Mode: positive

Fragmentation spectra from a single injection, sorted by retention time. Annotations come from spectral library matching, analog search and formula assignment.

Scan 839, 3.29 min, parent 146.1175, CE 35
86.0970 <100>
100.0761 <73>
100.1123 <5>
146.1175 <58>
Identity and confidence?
The ion is C7H16NO2+. Class: Carboxylic acids and derivatives.
Assigned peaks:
86.0970: C5H12N+ loss of C2H4O2
100.0761: C5H10NO+ loss of C2H6O
100.1123: C6H14N+ loss of CH2O2
146.1175: C7H16NO2+ (precursor)

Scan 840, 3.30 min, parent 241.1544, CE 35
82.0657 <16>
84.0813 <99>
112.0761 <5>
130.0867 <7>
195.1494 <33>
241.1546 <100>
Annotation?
The ion is C12H21N2O3+. Class: Carboxylic acids and derivatives.
Assigned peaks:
82.0657: C5H8N+
84.0813: C5H10N+
112.0761: C6H10NO+
130.0867: C6H12NO2+
195.1494: C11H19N2O+ loss of CH2O2
241.1546: C12H21N2O3+ (precursor)

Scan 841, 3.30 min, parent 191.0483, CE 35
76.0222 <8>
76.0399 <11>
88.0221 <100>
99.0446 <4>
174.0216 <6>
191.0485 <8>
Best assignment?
Likely formula C6H10N2O3S ([M+H]+, ion C6H11N2O3S+). Class: Carboxylic acids and derivatives.
Possible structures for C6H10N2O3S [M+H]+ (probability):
19% 2-[[(4R)-1,3-thiazolidine-4-carbonyl]amino]acetic acid, O=C(O)CNC(=O)C1CSCN1 (in silico)
81% other
Assigned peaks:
76.0222: C2H6NS+
76.0399: C2H6NO2+
88.0221: C3H6NS+
99.0446: C5H7O2+ loss of CH4N2OS
174.0216: C6H8NO3S+ loss of NH3
191.0485: C6H11N2O3S+ (precursor)

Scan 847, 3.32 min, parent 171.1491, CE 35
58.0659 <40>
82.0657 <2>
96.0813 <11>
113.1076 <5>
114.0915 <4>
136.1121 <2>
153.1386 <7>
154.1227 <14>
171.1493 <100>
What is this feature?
Likely formula C9H18N2O ([M+H]+, ion C9H19N2O+).
Possible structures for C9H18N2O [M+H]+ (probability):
38% CC1(C)CC(=NO)CC(C)(C)N1
62% other
Assigned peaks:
58.0659: C3H8N+
82.0657: C5H8N+ loss of C4H11NO
96.0813: C6H10N+ loss of C3H9NO
113.1076: C6H13N2+ loss of C3H6O
114.0915: C6H12NO+ loss of C3H7N
136.1121: C9H14N+ loss of H2O + NH3
153.1386: C9H17N2+ loss of H2O
154.1227: C9H16NO+ loss of NH3
171.1493: C9H19N2O+ (precursor)

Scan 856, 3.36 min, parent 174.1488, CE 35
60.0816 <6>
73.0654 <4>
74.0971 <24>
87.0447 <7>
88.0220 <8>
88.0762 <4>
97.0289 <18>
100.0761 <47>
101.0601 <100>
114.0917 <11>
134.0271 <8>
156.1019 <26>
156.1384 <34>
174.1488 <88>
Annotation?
Likely formula C9H19NO2 ([M+H]+, ion C9H20NO2+).
Assigned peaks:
60.0816: C3H10N+
73.0654: C4H9O+
74.0971: C4H12N+
87.0447: C4H7O2+ loss of C5H13N
88.0762: C4H10NO+ loss of C5H10O
100.0761: C5H10NO+ loss of C4H10O
101.0601: C5H9O2+ loss of C4H11N
114.0917: C6H12NO+ loss of C3H8O
156.1384: C9H18NO+ loss of H2O
174.1488: C9H20NO2+ (precursor)

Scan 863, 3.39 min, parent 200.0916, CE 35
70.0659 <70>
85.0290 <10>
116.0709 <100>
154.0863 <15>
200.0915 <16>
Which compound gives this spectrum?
Likely formula C9H13NO4 ([M+H]+, ion C9H14NO4+). Class: Carboxylic acids and derivatives.
Possible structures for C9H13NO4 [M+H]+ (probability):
14% 1-(3-oxobutanoyl)pyrrolidine-2-carboxylic acid, CC(=O)CC(=O)N1CCCC1C(=O)O (in silico)
6% 1-(4-oxobutanoyl)pyrrolidine-2-carboxylic acid, O=CCCC(=O)N1CCCC1C(=O)O
6% (2-oxo-2-pyrrolidin-2-ylacetyl) propanoate, CCC(=O)OC(=O)C(=O)C1CCCN1
74% other
Assigned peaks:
70.0659: C4H8N+
85.0290: C4H5O2+
116.0709: C5H10NO2+ loss of C4H4O2
154.0863: C8H12NO2+ loss of CH2O2
200.0915: C9H14NO4+ (precursor)

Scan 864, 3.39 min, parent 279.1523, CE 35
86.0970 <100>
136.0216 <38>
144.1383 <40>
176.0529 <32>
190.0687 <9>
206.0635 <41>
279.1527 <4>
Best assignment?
Likely formula C15H22N2OS ([M+H]+, ion C15H23N2OS+). Class: Benzothiazoles.
Assigned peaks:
86.0970: C5H12N+
136.0216: C7H6NS+
144.1383: C8H18NO+
176.0529: C10H10NS+
190.0687: C11H12NS+ loss of C4H11NO
206.0635: C11H12NOS+ loss of C4H11N
279.1527: C15H23N2OS+ (precursor)

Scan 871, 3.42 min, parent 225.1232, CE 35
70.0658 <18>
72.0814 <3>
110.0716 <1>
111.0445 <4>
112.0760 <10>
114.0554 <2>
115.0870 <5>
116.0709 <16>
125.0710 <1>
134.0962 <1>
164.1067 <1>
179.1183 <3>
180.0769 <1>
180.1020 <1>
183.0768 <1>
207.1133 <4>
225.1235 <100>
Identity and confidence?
The ion is C11H17N2O3+. Class: Carboxylic acids and derivatives.
Possible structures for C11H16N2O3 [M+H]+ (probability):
5% CC(C(=O)N1CCCC1C(=O)O)=C1CNC1
5% 2-amino-5-(4-hydroxyanilino)pentanoic acid, NC(CCCNc1ccc(O)cc1)C(=O)O
3% NC(CCCNC(=O)C1C=CC=C1)C(=O)O (in silico)
87% other
Assigned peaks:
70.0658: C4H8N+
72.0814: C4H10N+
111.0445: C6H7O2+
112.0760: C6H10NO+
114.0554: C5H8NO2+
115.0870: C5H11N2O+
116.0709: C5H10NO2+
125.0710: C6H9N2O+
134.0962: C9H12N+ loss of C2H5NO3
164.1067: C10H14NO+ loss of CH3NO2
179.1183: C10H15N2O+ loss of CH2O2
180.1020: C10H14NO2+ loss of CH3NO
183.0768: C8H11N2O3+ loss of C3H6
207.1133: C11H15N2O2+ loss of H2O
225.1235: C11H17N2O3+ (precursor)

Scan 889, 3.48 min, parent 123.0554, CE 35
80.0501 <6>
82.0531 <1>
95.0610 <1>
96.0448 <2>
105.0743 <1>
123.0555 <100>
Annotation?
[M+H]+ of C6H6N2O: Nicotinamide, NC(=O)c1cccnc1. Class: Pyridines and derivatives.
Possible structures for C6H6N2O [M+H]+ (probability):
91% Nicotinamide, NC(=O)c1cccnc1
4% Isonicotinamide, NC(=O)c1ccncc1
5% other
Assigned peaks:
80.0501: C5H6N+ loss of HNCO
95.0610: C5H7N2+ loss of CO
96.0448: C5H6NO+ loss of HCN
123.0555: C6H7N2O+ (precursor)

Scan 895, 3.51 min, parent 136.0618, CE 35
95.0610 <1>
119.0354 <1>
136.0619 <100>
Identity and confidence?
The ion is C5H6N5+.
Assigned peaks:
119.0354: C5H3N4+ loss of NH3
136.0619: C5H6N5+ (precursor)

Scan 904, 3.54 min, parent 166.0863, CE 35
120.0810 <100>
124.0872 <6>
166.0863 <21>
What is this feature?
[M+H]+ of Phenylalanine (C9H11NO2); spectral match. NC(Cc1ccccc1)C(=O)O.
Assigned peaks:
120.0810: C8H10N+ loss of CH2O2
166.0863: C9H12NO2+ (precursor)

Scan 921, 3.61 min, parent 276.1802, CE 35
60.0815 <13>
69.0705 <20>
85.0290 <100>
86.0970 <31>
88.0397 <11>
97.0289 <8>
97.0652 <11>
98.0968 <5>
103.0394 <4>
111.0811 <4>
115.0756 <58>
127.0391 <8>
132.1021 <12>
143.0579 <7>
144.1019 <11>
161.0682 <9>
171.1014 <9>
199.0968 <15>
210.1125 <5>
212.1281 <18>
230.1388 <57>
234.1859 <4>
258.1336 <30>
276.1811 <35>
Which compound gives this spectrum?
[M+H]+ of CAR 6:0;O, C13H25NO5 (rule-based lipid annotation).
Assigned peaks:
60.0815: C3H10N+
69.0705: C5H9+
85.0290: C4H5O2+
86.0970: C5H12N+
88.0397: C3H6NO2+
97.0289: C5H5O2+
97.0652: C6H9O+
98.0968: C6H12N+
103.0394: C4H7O3+
111.0811: C7H11O+
115.0756: C6H11O2+
127.0391: C6H7O3+
132.1021: C6H14NO2+
144.1019: C7H14NO2+
171.1014: C9H15O3+
199.0968: C10H15O4+ loss of C3H11NO
210.1125: C11H16NO3+ loss of C2H10O2
212.1281: C11H18NO3+ loss of C2H8O2
230.1388: C11H20NO4+ loss of C2H6O
276.1811: C13H26NO5+ (precursor)
